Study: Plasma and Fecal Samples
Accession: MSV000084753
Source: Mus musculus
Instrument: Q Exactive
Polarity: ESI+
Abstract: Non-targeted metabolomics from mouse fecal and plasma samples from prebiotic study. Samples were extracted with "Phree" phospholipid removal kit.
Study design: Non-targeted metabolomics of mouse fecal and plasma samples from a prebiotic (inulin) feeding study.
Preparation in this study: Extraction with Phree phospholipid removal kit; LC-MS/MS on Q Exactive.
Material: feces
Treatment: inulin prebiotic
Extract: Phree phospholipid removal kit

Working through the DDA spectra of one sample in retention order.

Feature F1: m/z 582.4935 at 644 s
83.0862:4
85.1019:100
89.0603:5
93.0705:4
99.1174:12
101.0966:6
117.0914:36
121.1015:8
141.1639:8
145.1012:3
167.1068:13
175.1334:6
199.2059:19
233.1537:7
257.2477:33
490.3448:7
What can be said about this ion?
Ion C31H68NO8+, likely [M+NH4]+ of C31H64O8; structure open. Confidence 0.92.
Peaks: 83.0862 C6H11+ | 85.1019 C6H13+ | 99.1174 C7H15+ | 101.0966 C6H13O+ | 117.0914 C6H13O2+ | 121.1015 C9H13+ | 141.1639 C10H21+ | 167.1068 C10H15O2+ | 175.1334 C9H19O3+ | 199.2059 C13H27O+ | 233.1537 C15H21O2+ | 257.2477 C16H33O2+
Structure candidates for C31H64O8 [M+NH4]+, most likely first: CCCCCCCCCCOCC(C)OCC(C)OCC(C)OCC(C)OCC(C)OCC(C)OCC(C)O (in silico): 0.19 | other: 0.81

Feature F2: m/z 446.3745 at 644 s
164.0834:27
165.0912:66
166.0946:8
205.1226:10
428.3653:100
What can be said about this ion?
C27H48N3O2+ fits the precursor and fragments; [M+H]+ of C27H47N3O2. Structure not assigned.
Peaks: 164.0834 C10H12O2+• | 165.0912 C10H13O2+ | 205.1226 C13H17O2+ | 428.3653 C27H46N3O+ (H2O lost)

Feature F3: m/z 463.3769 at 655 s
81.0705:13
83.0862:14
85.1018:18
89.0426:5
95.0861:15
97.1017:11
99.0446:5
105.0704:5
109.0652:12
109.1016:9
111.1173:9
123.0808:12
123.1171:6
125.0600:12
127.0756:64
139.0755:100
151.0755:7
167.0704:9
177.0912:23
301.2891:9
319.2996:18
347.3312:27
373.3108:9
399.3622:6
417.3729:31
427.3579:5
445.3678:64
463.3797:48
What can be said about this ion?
Ion formula C29H51O4+; adduct and structure open. Confidence 0.99.
Peaks: 81.0705 C6H9+ | 83.0862 C6H11+ | 85.1018 C6H13+ | 95.0861 C7H11+ | 97.1017 C7H13+ | 99.0446 C5H7O2+ | 105.0704 C8H9+ | 109.0652 C7H9O+ | 109.1016 C8H13+ | 111.1173 C8H15+ | 123.0808 C8H11O+ | 123.1171 C9H15+ | 125.0600 C7H9O2+ | 127.0756 C7H11O2+ | 139.0755 C8H11O2+ | 151.0755 C9H11O2+ | 167.0704 C9H11O3+ | 177.0912 C11H13O2+ | 301.2891 C22H37+ | 319.2996 C22H39O+ | 347.3312 C24H43O+ | 373.3108 C25H41O2+ (C4H10O2 lost) | 399.3622 C28H47O+ (CH2O2 + H2O lost) | 417.3729 C28H49O2+ (CH2O2 lost) | 427.3579 C29H47O2+ (2 H2O lost) | 445.3678 C29H49O3+ (H2O lost) | 463.3797 C29H51O4+ (precursor)

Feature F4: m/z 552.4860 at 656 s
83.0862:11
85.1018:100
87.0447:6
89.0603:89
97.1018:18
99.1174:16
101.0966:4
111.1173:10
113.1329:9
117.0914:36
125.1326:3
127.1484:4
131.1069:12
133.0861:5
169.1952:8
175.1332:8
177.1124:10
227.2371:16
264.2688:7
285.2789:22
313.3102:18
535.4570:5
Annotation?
Ion C30H66NO7+, likely [M+NH4]+ of C30H62O7; structure open. Confidence 0.96.
Peaks: 83.0862 C6H11+ | 85.1018 C6H13+ | 87.0447 C4H7O2+ | 97.1018 C7H13+ | 99.1174 C7H15+ | 101.0966 C6H13O+ | 111.1173 C8H15+ | 113.1329 C8H17+ | 117.0914 C6H13O2+ | 127.1484 C9H19+ | 131.1069 C7H15O2+ | 169.1952 C12H25+ | 175.1332 C9H19O3+ | 227.2371 C15H31O+ | 264.2688 C18H34N+ | 285.2789 C18H37O2+ | 535.4570 C30H63O7+ (NH3 lost)
Structure candidates for C30H62O7 [M+NH4]+, most likely first: CCCCCCCCCCCCOCC(C)OCC(C)OCC(C)OCC(C)OCC(C)OCC(C)O: 0.43 | other: 0.57

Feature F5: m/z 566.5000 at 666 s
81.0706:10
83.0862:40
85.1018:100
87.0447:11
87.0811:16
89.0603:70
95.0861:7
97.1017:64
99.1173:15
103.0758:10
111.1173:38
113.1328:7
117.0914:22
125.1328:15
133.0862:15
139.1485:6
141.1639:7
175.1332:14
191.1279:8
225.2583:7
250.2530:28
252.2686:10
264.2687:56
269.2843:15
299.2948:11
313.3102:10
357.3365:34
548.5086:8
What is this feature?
Ion formula C31H68NO7+; adduct and structure open. Confidence 0.98.
Peaks: 81.0706 C6H9+ | 83.0862 C6H11+ | 85.1018 C6H13+ | 87.0447 C4H7O2+ | 87.0811 C5H11O+ | 95.0861 C7H11+ | 97.1017 C7H13+ | 99.1173 C7H15+ | 103.0758 C5H11O2+ | 111.1173 C8H15+ | 113.1328 C8H17+ | 117.0914 C6H13O2+ | 125.1328 C9H17+ | 139.1485 C10H19+ | 141.1639 C10H21+ | 175.1332 C9H19O3+ | 191.1279 C9H19O4+ | 225.2583 C16H33+ | 250.2530 C17H32N+ | 252.2686 C17H34N+ | 264.2687 C18H34N+ | 269.2843 C18H37O+ | 299.2948 C19H39O2+

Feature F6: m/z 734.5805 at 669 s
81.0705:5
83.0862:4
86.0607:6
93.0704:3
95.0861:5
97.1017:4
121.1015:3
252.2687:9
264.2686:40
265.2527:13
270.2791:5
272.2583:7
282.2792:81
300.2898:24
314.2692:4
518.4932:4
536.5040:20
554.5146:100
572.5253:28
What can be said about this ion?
Ion C40H80NO10+, likely [M+H]+ of C40H79NO10; structure open. Class: Sphingolipids. Confidence 0.99.
Peaks: 81.0705 C6H9+ | 83.0862 C6H11+ | 86.0607 C4H8NO+ | 95.0861 C7H11+ | 252.2687 C17H34N+ | 264.2686 C18H34N+ | 265.2527 C18H33O+ | 270.2791 C17H36NO+ | 272.2583 C16H34NO2+ | 282.2792 C18H36NO+ | 300.2898 C18H38NO2+ | 536.5040 C34H66NO3+ | 554.5146 C34H68NO4+ | 572.5253 C34H70NO5+

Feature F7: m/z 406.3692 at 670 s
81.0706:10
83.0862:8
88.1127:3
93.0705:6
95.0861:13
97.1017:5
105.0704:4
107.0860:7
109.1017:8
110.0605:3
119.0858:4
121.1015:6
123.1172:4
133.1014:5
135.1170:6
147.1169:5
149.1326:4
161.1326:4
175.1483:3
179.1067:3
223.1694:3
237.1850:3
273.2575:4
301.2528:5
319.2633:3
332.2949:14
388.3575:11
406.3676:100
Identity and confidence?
Tentative composition C26H48NO2+. Confidence 0.78.
Peaks: 81.0706 C6H9+ | 83.0862 C6H11+ | 88.1127 C5H14N+ | 93.0705 C7H9+ | 95.0861 C7H11+ | 97.1017 C7H13+ | 105.0704 C8H9+ | 107.0860 C8H11+ | 109.1017 C8H13+ | 110.0605 C6H8NO+ | 119.0858 C9H11+ | 121.1015 C9H13+ | 123.1172 C9H15+ | 133.1014 C10H13+ | 135.1170 C10H15+ | 147.1169 C11H15+ | 149.1326 C11H17+ | 161.1326 C12H17+ | 175.1483 C13H19+ | 179.1067 C11H15O2+ | 223.1694 C14H23O2+ | 237.1850 C15H25O2+ | 273.2575 C20H33+ | 319.2633 C21H35O2+ (C5H13N lost) | 332.2949 C22H38NO+ (C4H10O lost) | 388.3575 C26H46NO+ (H2O lost) | 406.3676 C26H48NO2+ (precursor)
Structure candidates, most likely first: CC(C)CCCC(C)C1CCC2C3CCC(=NO)C(C)(CCCO)C3CCC12C as [M+H]+: 0.21 | CC(CCC(C)(C)O)C1CCC2C3CC=C4CC(O)CCC4(C)C3CCC12C as [M+NH4]+: 0.10 | other: 0.69

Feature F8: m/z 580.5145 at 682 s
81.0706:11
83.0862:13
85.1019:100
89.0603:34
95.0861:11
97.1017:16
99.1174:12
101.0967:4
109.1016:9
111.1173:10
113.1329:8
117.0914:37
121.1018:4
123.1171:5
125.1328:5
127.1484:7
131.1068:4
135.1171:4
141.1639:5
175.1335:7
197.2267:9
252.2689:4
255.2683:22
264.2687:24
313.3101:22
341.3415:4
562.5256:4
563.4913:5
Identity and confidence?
Ion formula C32H70NO7+; adduct and structure open. Confidence 0.93.
Peaks: 81.0706 C6H9+ | 83.0862 C6H11+ | 85.1019 C6H13+ | 95.0861 C7H11+ | 97.1017 C7H13+ | 99.1174 C7H15+ | 101.0967 C6H13O+ | 109.1016 C8H13+ | 111.1173 C8H15+ | 113.1329 C8H17+ | 117.0914 C6H13O2+ | 121.1018 C9H13+ | 123.1171 C9H15+ | 125.1328 C9H17+ | 127.1484 C9H19+ | 131.1068 C7H15O2+ | 135.1171 C10H15+ | 141.1639 C10H21+ | 175.1335 C9H19O3+ | 197.2267 C14H29+ | 252.2689 C17H34N+ | 255.2683 C17H35O+ | 264.2687 C18H34N+ | 313.3101 C20H41O2+ | 563.4913 C32H67O7+ (NH3 lost)

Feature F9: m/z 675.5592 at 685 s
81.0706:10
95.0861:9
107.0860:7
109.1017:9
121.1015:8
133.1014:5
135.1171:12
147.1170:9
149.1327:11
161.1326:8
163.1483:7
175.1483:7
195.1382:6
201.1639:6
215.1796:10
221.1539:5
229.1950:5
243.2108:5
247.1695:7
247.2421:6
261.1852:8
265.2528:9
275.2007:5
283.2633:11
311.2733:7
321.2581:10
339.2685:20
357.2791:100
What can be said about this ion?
Ion formula C42H75O6+; adduct and structure open. Class: Steroids and steroid derivatives. Confidence 0.90.
Peaks: 81.0706 C6H9+ | 95.0861 C7H11+ | 107.0860 C8H11+ | 109.1017 C8H13+ | 121.1015 C9H13+ | 133.1014 C10H13+ | 135.1171 C10H15+ | 147.1170 C11H15+ | 149.1327 C11H17+ | 161.1326 C12H17+ | 163.1483 C12H19+ | 175.1483 C13H19+ | 195.1382 C12H19O2+ | 201.1639 C15H21+ | 215.1796 C16H23+ | 221.1539 C14H21O2+ | 229.1950 C17H25+ | 243.2108 C18H27+ | 247.1695 C16H23O2+ | 247.2421 C18H31+ | 261.1852 C17H25O2+ | 265.2528 C18H33O+ | 275.2007 C18H27O2+ | 283.2633 C18H35O2+ | 311.2733 C23H35+ | 321.2581 C24H33+ | 339.2685 C24H35O+ | 357.2791 C24H37O2+

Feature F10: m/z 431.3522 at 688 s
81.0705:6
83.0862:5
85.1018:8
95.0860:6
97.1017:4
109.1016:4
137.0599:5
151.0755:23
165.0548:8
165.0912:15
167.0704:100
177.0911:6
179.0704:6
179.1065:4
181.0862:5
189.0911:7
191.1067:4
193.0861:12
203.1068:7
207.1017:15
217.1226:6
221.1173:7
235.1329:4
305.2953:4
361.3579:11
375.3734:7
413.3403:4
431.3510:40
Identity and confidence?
Ion formula C28H47O3+; adduct and structure open. Confidence 0.99.
Peaks: 81.0705 C6H9+ | 83.0862 C6H11+ | 85.1018 C6H13+ | 95.0860 C7H11+ | 97.1017 C7H13+ | 109.1016 C8H13+ | 137.0599 C8H9O2+ | 151.0755 C9H11O2+ | 165.0548 C9H9O3+ | 165.0912 C10H13O2+ | 167.0704 C9H11O3+ | 177.0911 C11H13O2+ | 179.0704 C10H11O3+ | 179.1065 C11H15O2+ | 181.0862 C10H13O3+ | 189.0911 C12H13O2+ | 193.0861 C11H13O3+ | 203.1068 C13H15O2+ | 207.1017 C12H15O3+ | 217.1226 C14H17O2+ | 221.1173 C13H17O3+ | 235.1329 C14H19O3+ | 431.3510 C28H47O3+ (precursor)

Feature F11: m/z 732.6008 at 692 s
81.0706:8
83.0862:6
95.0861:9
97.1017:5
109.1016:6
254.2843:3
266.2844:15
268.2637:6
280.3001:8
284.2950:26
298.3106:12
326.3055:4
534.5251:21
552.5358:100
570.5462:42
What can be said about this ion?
Ion C41H82NO9+, likely [M+H]+ of C41H81NO9; structure open. Confidence 0.97.
Peaks: 81.0706 C6H9+ | 83.0862 C6H11+ | 95.0861 C7H11+ | 97.1017 C7H13+ | 109.1016 C8H13+ | 266.2844 C18H36N+ | 268.2637 C17H34NO+ | 280.3001 C19H38N+ | 284.2950 C18H38NO+ | 298.3106 C19H40NO+ | 534.5251 C35H68NO2+ | 552.5358 C35H70NO3+ | 570.5462 C35H72NO4+

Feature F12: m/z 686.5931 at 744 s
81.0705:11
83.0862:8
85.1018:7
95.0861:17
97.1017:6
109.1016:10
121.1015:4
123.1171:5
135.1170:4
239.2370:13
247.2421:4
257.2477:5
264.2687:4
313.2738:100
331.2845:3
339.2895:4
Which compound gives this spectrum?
Tentative composition C40H80NO7+. Confidence 0.85.
Peaks: 81.0705 C6H9+ | 83.0862 C6H11+ | 85.1018 C6H13+ | 95.0861 C7H11+ | 97.1017 C7H13+ | 109.1016 C8H13+ | 123.1171 C9H15+ | 239.2370 C16H31O+ | 257.2477 C16H33O2+ | 264.2687 C18H34N+ | 313.2738 C19H37O3+ | 339.2895 C21H39O3+
